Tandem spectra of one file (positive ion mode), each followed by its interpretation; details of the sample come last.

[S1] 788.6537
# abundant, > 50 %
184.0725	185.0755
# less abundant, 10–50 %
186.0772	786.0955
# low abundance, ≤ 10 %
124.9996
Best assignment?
Level 3: PC O-37:1 | C45H90NO7P | [M+H]+. It comes off at 6.9 min.

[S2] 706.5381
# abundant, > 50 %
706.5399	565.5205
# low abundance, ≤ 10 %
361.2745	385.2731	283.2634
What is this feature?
Fragments are those of a phosphatidylethanolamine. Mass fits PE 33:0, C38H76NO8P, as [M+H]+. It comes off at 7.1 min.

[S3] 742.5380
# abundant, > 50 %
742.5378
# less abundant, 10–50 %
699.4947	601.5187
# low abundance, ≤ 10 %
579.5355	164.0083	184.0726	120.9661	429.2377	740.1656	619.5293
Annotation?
Assigned ions: 699.4947 C37H73NaO8P+, 579.5355 C37H71O4+, 429.2377 C20H39NaO6P+, 164.0083 C2H8NNaO4P+. Composition C39H78NNaO8P+; not identified further. Class: Glycerophospholipids. Confidence 0.99. It comes off at 7.3 min.

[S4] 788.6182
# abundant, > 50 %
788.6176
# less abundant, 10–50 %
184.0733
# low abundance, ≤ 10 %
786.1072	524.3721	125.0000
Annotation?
C44H87NO8P+; most likely C44H86NO8P as [M+H]+. No structure assigned. Class: Glycerophospholipids. Confidence 0.97. It comes off at 7.3 min.

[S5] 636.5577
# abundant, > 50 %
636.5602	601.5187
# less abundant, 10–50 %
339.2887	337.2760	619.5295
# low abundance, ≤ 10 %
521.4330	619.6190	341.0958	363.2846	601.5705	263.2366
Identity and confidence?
Precursor ion composition C39H74NO5+; no structure assigned. It comes off at 7.8 min.

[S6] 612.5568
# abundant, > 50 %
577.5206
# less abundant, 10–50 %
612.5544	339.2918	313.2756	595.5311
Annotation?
Composition C37H74NO5+; not identified further. Class: Glycerolipids. Confidence 1.00. It comes off at 8.1 min.

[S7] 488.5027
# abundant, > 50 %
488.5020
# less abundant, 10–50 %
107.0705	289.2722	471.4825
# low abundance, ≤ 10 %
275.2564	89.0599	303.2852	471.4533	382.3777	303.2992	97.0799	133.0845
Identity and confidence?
C30H66NO3+; most likely C30H62O3 as [M+NH4]+. No structure assigned. Class: Organooxygen compounds. Confidence 0.93. It comes off at 8.1 min.
Candidates for C30H62O3 [M+NH4]+, with the chance of each: 1-[2-(2-tridecoxyethoxy)ethoxy]tridecane, CCCCCCCCCCCCCOCCOCCOCCCCCCCCCCCCC 0.22 | 1-[2-(2-dodecoxyethoxy)ethoxy]tetradecane, CCCCCCCCCCCCCCOCCOCCOCCCCCCCCCCCC 0.09 | CCCCCCCCCCCCCCCCCCCCCCCCCCOCCOCCO (in silico) 0.04 | none of these 0.65

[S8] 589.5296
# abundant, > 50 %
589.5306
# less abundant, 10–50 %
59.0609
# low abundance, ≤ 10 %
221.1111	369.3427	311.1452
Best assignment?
Composition C37H69N2O3+; not identified further. Another ion of the same compound would help confirm this. Confidence 0.93. It comes off at 8.3 min.

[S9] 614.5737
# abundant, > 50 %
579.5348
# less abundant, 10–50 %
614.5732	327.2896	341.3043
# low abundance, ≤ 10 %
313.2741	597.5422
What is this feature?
Fragments: 579.5348 C37H71O4+, 327.2896 C20H39O3+. diacylglycerol; DG 34:0; C37H72O5; [M+NH4]+. It comes off at 8.5 min.

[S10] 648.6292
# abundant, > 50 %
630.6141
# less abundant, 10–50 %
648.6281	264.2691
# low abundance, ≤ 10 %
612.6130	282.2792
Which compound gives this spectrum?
C42H82NO3+; most likely C42H81NO3 as [M+H]+. No structure assigned. Class: Sphingolipids. Confidence 1.00. It comes off at 8.6 min.

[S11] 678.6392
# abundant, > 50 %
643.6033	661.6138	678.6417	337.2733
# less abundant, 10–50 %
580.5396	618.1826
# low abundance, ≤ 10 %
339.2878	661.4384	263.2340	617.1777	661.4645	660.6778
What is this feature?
C43H84NO4+; most likely C43H80O4 as [M+NH4]+. No structure assigned. Confidence 0.99. It comes off at 9.1 min.

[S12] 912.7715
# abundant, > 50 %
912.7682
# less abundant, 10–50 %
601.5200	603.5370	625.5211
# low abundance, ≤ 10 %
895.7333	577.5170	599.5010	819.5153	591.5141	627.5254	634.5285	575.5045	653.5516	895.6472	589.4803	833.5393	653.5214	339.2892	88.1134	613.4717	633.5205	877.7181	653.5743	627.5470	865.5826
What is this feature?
Composition C57H102NO7+; not identified further. Class: Glycerolipids. Confidence 0.99. It comes off at 9.9 min.

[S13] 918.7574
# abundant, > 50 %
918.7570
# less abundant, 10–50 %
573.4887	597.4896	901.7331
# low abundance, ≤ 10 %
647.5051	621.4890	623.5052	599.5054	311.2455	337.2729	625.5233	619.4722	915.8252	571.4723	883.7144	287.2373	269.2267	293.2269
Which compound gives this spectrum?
Composition C59H100NO6+; not identified further. Class: Glycerolipids. Confidence 0.99. It comes off at 9.9 min.

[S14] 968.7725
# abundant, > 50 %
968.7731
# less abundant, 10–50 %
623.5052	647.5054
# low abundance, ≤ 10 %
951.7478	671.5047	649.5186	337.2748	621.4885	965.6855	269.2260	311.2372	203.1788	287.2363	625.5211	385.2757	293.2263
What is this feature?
Assigned ions: 951.7478 C63H99O6+, 671.5047 C45H67O4+, 649.5186 C43H69O4+, 621.4885 C41H65O4+, 337.2748 C21H37O3+, 269.2260 C20H29+. Composition C63H102NO6+; not identified further. Class: Glycerolipids. Confidence 1.00. It comes off at 9.9 min.

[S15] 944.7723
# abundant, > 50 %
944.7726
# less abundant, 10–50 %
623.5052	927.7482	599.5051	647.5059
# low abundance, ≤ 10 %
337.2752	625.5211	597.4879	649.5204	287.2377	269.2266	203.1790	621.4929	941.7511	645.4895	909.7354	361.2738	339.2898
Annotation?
Fragments: 927.7482 C61H99O6+, 647.5059 C43H67O4+. Composition C61H102NO6+; not identified further. Class: Glycerolipids. Confidence 1.00. It comes off at 10.0 min.

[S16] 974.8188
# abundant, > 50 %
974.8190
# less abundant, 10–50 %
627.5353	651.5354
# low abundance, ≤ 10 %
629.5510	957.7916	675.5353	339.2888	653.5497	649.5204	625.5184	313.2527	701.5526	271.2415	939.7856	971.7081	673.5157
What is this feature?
Lipid: TG 60:9 (C63H104O6, [M+NH4]+). It comes off at 10.5 min.

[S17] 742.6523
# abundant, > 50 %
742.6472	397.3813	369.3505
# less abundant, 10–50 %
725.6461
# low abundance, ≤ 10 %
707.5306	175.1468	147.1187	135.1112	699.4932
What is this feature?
Fragments: 397.3813 C29H49+, 369.3505 C27H45+, 175.1468 C13H19+. cholesteryl ester; CE 24:6; C51H80O2; [M+NH4]+. The chain is known only by its carbons and double bonds. It comes off at 10.8 min.

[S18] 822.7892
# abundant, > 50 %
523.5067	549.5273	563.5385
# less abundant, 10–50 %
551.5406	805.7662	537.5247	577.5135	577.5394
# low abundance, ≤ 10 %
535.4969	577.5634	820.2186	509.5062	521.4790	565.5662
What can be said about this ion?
Fragments: 805.7662 C52H101O5+, 563.5385 C37H71O3+, 551.5406 C36H71O3+, 537.5247 C35H69O3+, 523.5067 C34H67O3+. Best ion formula, uncertain: C52H104NO5+. It comes off at 10.9 min.

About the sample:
Organism: Mus musculus
This injection: strain: C57BL/6; time: 24 weeks of age; material: plasma; treatment: high-fat diet plus streptozotocin, diet reversed to control
Study: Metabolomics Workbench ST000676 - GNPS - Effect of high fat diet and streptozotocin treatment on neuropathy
